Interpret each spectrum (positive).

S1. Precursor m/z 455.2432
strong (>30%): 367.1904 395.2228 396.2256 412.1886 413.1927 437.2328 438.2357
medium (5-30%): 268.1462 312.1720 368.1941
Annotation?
The ion is C27H35O6+. RT = 331 s.
Annotated peaks: 437.2328 C27H33O5+ (loss of H2O); 412.1886 C24H28O6+•; 395.2228 C25H31O4+ (loss of C2H4O2); 367.1904 C23H27O4+ (loss of C4H8O2); 312.1720 C20H24O3+•; 268.1462 C18H20O2+•

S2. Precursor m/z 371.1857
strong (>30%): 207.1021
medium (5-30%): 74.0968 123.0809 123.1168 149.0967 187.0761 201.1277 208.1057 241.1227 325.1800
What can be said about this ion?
The ion is C22H27O5+. RT = 343 s.
Annotated peaks: 325.1800 C21H25O3+ (loss of CH2O2); 241.1227 C16H17O2+ (loss of C6H10O3); 207.1021 C12H15O3+ (loss of C10H12O2); 201.1277 C14H17O+ (loss of C8H10O4); 187.0761 C12H11O2+ (loss of C10H16O3); 149.0967 C10H13O+; 123.1168 C9H15+

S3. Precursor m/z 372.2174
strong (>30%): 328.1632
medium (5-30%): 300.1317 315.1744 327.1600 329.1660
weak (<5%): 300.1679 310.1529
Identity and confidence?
Not annotated. RT = 404 s

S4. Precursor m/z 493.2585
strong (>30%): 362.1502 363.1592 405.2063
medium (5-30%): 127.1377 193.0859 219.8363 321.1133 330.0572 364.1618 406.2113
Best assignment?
Not annotated. RT = 329 s

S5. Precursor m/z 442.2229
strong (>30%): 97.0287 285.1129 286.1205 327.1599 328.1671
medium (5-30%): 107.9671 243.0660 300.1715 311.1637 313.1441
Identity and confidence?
Likely formula C25H28O6 ([M+NH4]+, ion C25H32NO6+). RT = 348 s.
Annotated peaks: 328.1671 C20H24O4+•; 327.1599 C20H23O4+ (loss of C5H9NO2); 313.1441 C19H21O4+ (loss of C6H11NO2); 286.1205 C17H18O4+•; 285.1129 C17H17O4+ (loss of C8H15NO2); 243.0660 C14H11O4+ (loss of C11H21NO2); 97.0287 C5H5O2+

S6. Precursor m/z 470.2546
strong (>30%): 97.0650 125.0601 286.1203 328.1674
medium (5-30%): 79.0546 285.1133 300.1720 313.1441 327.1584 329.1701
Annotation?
Likely formula C27H32O6 ([M+NH4]+, ion C27H36NO6+). RT = 377 s.
Annotated peaks: 328.1674 C20H24O4+•; 313.1441 C19H21O4+ (loss of C8H15NO2); 300.1720 C19H24O3+•; 286.1203 C17H18O4+•; 285.1133 C17H17O4+ (loss of C10H19NO2); 125.0601 C7H9O2+; 97.0650 C6H9O+; 79.0546 C6H7+

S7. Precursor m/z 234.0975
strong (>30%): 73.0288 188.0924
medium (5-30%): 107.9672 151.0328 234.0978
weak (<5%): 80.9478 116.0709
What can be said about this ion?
The ion is C9H16NO6+. Class: Carboxylic acids and derivatives. RT = 495 s.
Annotated peaks: 234.0978 precursor; 188.0924 C8H14NO4+ (loss of CH2O2); 116.0709 C5H10NO2+ (loss of C4H6O4); 73.0288 C3H5O2+ (loss of C6H11NO4)
Possible structures for C9H15NO6 [M+H]+ (probability): 37% 2-[bis(2-formyloxyethyl)amino]ethyl formate, O=COCCN(CCOC=O)CCOC=O; 5% 3-[bis(2-formyloxyethyl)amino]propanoic acid, O=COCCN(CCOC=O)CCC(=O)O; 4% 3-[bis(2-carboxyethyl)amino]propanoic acid, O=C(O)CCN(CCC(=O)O)CCC(=O)O; 54% not listed

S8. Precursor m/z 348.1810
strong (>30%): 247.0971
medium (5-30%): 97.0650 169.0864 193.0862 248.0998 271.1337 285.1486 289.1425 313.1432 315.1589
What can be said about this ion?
Likely formula C19H22O5 ([M+NH4]+, ion C19H26NO5+). RT = 314 s.
Annotated peaks: 313.1432 C19H21O4+ (loss of H2O + NH3); 285.1486 C18H21O3+ (loss of CH5NO2); 271.1337 C17H19O3+ (loss of C2H7NO2); 247.0971 C14H15O4+ (loss of C5H11NO); 193.0862 C11H13O3+ (loss of C8H13NO2); 169.0864 C9H13O3+ (loss of C10H13NO2); 97.0650 C6H9O+

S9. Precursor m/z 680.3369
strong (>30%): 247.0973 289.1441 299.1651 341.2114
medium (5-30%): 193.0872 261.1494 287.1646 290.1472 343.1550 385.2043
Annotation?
Ion C38H43FN7O4+; neutral C38H42FN7O4, RDBE 21; structure open. RT = 396 s.
Annotated peaks: 289.1441 C17H21O4+; 287.1646 C18H23O3+; 261.1494 C16H21O3+; 247.0973 C14H15O4+

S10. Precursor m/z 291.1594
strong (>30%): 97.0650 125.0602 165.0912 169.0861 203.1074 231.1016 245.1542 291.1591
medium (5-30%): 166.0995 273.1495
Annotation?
The ion is C17H23O4+. RT = 298 s.
Annotated peaks: 291.1591 precursor; 273.1495 C17H21O3+ (loss of H2O); 245.1542 C16H21O2+ (loss of CH2O2); 231.1016 C14H15O3+ (loss of C3H8O); 203.1074 C13H15O2+ (loss of C4H8O2); 169.0861 C9H13O3+ (loss of C8H10O); 166.0995 C10H14O2+•; 165.0912 C10H13O2+ (loss of C7H10O2); 125.0602 C7H9O2+ (loss of C10H14O2); 97.0650 C6H9O+ (loss of C11H14O3)

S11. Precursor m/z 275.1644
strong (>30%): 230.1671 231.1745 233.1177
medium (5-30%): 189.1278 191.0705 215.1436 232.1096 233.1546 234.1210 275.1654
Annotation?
The ion is C17H23O3+. RT = 316 s.
Annotated peaks: 275.1654 precursor; 233.1546 C15H21O2+ (loss of C2H2O); 233.1177 C14H17O3+ (loss of C3H6); 231.1745 C16H23O+ (loss of CO2); 230.1671 C16H22O+•; 215.1436 C15H19O+ (loss of C2H4O2); 191.0705 C11H11O3+ (loss of C6H12); 189.1278 C13H17O+ (loss of C4H6O2)

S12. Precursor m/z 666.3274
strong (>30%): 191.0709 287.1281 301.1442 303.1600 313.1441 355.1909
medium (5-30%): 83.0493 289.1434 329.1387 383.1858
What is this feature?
Not annotated. RT = 400 s

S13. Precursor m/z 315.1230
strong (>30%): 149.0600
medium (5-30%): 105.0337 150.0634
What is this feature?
The ion is C18H19O5+. RT = 317 s.
Annotated peaks: 149.0600 C9H9O2+ (loss of C9H10O3); 105.0337 C7H5O+

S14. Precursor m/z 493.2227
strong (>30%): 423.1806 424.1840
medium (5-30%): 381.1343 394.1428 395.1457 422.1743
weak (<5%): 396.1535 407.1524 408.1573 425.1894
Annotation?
No annotation. RT = 388 s

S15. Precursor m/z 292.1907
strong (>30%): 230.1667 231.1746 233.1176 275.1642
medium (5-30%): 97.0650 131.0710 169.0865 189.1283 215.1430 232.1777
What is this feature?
Tentative composition C17H26NO3+. RT = 317 s.
Annotated peaks: 275.1642 C17H23O3+ (loss of NH3); 233.1176 C14H17O3+ (loss of C3H9N); 231.1746 C16H23O+ (loss of CH3NO2); 230.1667 C16H22O+•; 215.1430 C15H19O+ (loss of C2H7NO2); 189.1283 C13H17O+ (loss of C4H9NO2); 169.0865 C9H13O3+ (loss of C8H13N); 131.0710 C6H11O3+ (loss of C11H15N); 97.0650 C6H9O+ (loss of C11H17NO2)

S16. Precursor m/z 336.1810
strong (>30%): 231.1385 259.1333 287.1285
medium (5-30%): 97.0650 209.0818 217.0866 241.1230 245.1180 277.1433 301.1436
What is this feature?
Likely formula C18H22O5 ([M+NH4]+, ion C18H26NO5+). RT = 334 s.
Annotated peaks: 301.1436 C18H21O4+ (loss of H2O + NH3); 287.1285 C17H19O4+ (loss of CH7NO); 277.1433 C16H21O4+ (loss of C2H5NO); 259.1333 C16H19O3+ (loss of C2H7NO2); 245.1180 C15H17O3+ (loss of C3H9NO2); 241.1230 C16H17O2+ (loss of C2H9NO3); 231.1385 C15H19O2+ (loss of C3H7NO3); 217.0866 C13H13O3+ (loss of C5H13NO2); 209.0818 C11H13O4+ (loss of C7H13NO); 97.0650 C6H9O+

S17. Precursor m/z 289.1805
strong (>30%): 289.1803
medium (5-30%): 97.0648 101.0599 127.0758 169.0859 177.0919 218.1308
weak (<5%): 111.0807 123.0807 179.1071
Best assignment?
The ion is C18H25O3+. RT = 312 s.
Annotated peaks: 289.1803 precursor; 218.1308 C14H18O2+•; 179.1071 C11H15O2+ (loss of C7H10O); 177.0919 C11H13O2+ (loss of C7H12O); 169.0859 C9H13O3+ (loss of C9H12); 127.0758 C7H11O2+ (loss of C11H14O); 111.0807 C7H11O+ (loss of C11H14O2); 101.0599 C5H9O2+ (loss of C13H16O); 97.0648 C6H9O+ (loss of C12H16O2)

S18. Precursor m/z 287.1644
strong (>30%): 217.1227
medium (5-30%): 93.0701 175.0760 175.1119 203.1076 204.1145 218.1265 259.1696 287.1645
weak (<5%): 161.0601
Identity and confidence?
The ion is C18H23O3+. RT = 318 s.
Annotated peaks: 287.1645 precursor; 259.1696 C17H23O2+ (loss of CO); 217.1227 C14H17O2+ (loss of C4H6O); 203.1076 C13H15O2+ (loss of C5H8O); 175.1119 C12H15O+ (loss of C6H8O2); 175.0760 C11H11O2+ (loss of C7H12O); 161.0601 C10H9O2+ (loss of C8H14O); 93.0701 C7H9+ (loss of C11H14O3)

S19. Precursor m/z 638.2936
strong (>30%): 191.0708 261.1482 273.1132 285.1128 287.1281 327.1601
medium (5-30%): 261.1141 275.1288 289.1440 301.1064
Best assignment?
No annotation. RT = 377 s

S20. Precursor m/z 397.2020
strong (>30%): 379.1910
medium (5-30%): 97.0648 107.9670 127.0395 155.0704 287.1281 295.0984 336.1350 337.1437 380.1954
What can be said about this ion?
Tentative composition C24H29O5+. RT = 297 s.
Annotated peaks: 379.1910 C24H27O4+ (loss of H2O); 337.1437 C21H21O4+ (loss of C3H8O); 295.0984 C18H15O4+ (loss of C6H14O); 287.1281 C17H19O4+ (loss of C7H10O); 155.0704 C8H11O3+; 127.0395 C6H7O3+; 97.0648 C6H9O+

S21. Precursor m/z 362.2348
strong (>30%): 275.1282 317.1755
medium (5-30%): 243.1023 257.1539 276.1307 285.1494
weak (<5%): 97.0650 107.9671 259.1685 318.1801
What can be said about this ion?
Not annotated. RT = 311 s

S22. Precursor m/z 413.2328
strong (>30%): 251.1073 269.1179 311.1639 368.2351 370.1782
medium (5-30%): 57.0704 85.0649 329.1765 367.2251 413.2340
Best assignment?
The ion is C25H33O5+. RT = 350 s.
Annotated peaks: 413.2340 precursor; 370.1782 C22H26O5+•; 368.2351 C24H32O3+•; 329.1765 C20H25O4+ (loss of C5H8O); 311.1639 C20H23O3+ (loss of C5H10O2); 269.1179 C17H17O3+ (loss of C8H16O2); 251.1073 C17H15O2+ (loss of C8H18O3); 85.0649 C5H9O+; 57.0704 C4H9+

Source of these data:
Sample origin: Homo sapiens
Instrument: Q Exactive
Treatment: peroxymonosulfate bleaching
Material: tooth crown (enamel and dentin)
Method: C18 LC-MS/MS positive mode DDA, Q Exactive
Title: phase 3 300 human teeth samples
Repository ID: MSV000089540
